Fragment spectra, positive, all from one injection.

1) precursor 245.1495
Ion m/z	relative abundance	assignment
70.065	28	C4H8N+ loss of C7H13NO4
84.081	6	C5H10N+ loss of C6H11NO4
86.060	10	C4H8NO+ loss of C7H13NO3
86.097	67	C5H12N+ loss of C6H9NO4
100.076	8	C5H10NO+ loss of C6H11NO3
112.050	34
113.054	7
132.065	100	C5H10NO3+ loss of C6H11NO
142.032	40
143.027	9
154.942	8
172.953	21
180.986	5
190.964	5
202.100	9
Annotation: Likely formula C11H20N2O4 ([M+H]+, ion C11H21N2O4+). Class: Carboxylic acids and derivatives. RT 0.4 min.
Chance of each structure for C11H20N2O4 [M+H]+: CC(C)CC(N)C(=O)N1CC(O)CC1C(=O)O, p=0.27; isoleucyl-hydroxyproline, CCC(C)C(N)C(=O)N1CC(O)CC1C(=O)O, p=0.22; not listed, p=0.51

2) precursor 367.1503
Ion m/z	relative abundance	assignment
85.029	10	C4H5O2+
130.065	22	C9H8N+
144.081	62	C10H10N+
146.060	12	C9H8NO+
156.081	47	C11H10N+
160.076	14	C10H10NO+
168.081	15	C12H10N+ loss of C5H13NO7
170.060	32	C11H8NO+ loss of C6H15NO6
182.060	14	C12H8NO+ loss of C5H15NO6
184.076	37	C12H10NO+ loss of C5H13NO6
188.070	45	C11H10NO2+ loss of C6H13NO5
202.086	41	C12H12NO2+ loss of C5H11NO5
205.098	13
212.071	14
229.097	76	C13H13N2O2+ loss of C4H10O5
230.081	100	C13H12NO3+ loss of C4H11NO4
231.085	6
247.107	46
254.081	13
258.112	22	C15H16NO3+ loss of C2H7NO4
276.123	11	C15H18NO4+ loss of C2H5NO3
284.092	10
314.102	13	C17H16NO5+ loss of 2 H2O + NH3
331.130	11
332.112	33	C17H18NO6+ loss of H2O + NH3
349.141	10
350.123	15
367.149	30	C17H23N2O7+ (precursor)
Annotation: Level 3: C17H22N2O7 | [M+H]+ | 1-beta-D-Glucopyranosyl-L-tryptophan or isomer | OC1C(O)C(O)C(CO)OC1n1cc(CC(N)C(=O)O)c2ccccc21. Belongs to Nucleosides, nucleotides, and analogues > Nucleoside and nucleotide analogues. RT 0.5 min.

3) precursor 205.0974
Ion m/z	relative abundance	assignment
68.999	5
81.940	5
85.028	6	C4H5O2+ loss of C7H8N2
95.089	6
118.065	7	C8H8N+ loss of C3H5NO2
144.065	6
146.060	73	C9H8NO+ loss of C2H5NO
158.839	5
187.917	35
188.071	100	C11H10NO2+ loss of NH3
191.030	7
Annotation: Composition C11H13N2O2+; not identified further. RT 0.8 min.
Chance of each structure for C11H12N2O2 [M+H]+: Tryptophan, NC(Cc1c[nH]c2ccccc12)C(=O)O, p=0.15; 2-(1H-indol-3-ylmethylamino)acetic acid, O=C(O)CNCc1c[nH]c2ccccc12, p=0.04; not listed, p=0.81

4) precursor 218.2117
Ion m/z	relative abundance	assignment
57.070	1	C4H9+ loss of C8H19NO2
62.922	1
66.043	1
70.065	3
88.076	13
102.091	2
106.086	6
107.950	1
127.158	1
149.128	1
153.937	2
166.945	2
172.952	2
176.972	1
194.941	6
200.201	11	C12H26NO+ loss of H2O
212.951	2
218.212	100	C12H28NO2+ (precursor)
Annotation: Composition C12H28NO2+; not identified further. RT 3.3 min.

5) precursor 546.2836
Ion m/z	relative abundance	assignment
59.998	4
67.055	5	C5H7+
86.096	9	C5H12N+
88.039	27	C3H6NO2+
104.107	22	C5H14NO+
106.050	19	C3H8NO3+
142.850	6
184.073	100	C5H15NO4P+
185.075	6
388.198	6
Annotation: Likely formula C26H44NO9P ([M+H]+, ion C26H45NO9P+). Class: Glycerophospholipids. RT 6.2 min.

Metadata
Source: Mus musculus
MS platform: Q Exactive
Material: vagina
Sex: female
Method: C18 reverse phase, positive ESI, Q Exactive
Extract: methanol-water (1:1)
Dataset: ABX 3D Mouse Plates 17-21
Tags: Antibiotics, mouse models
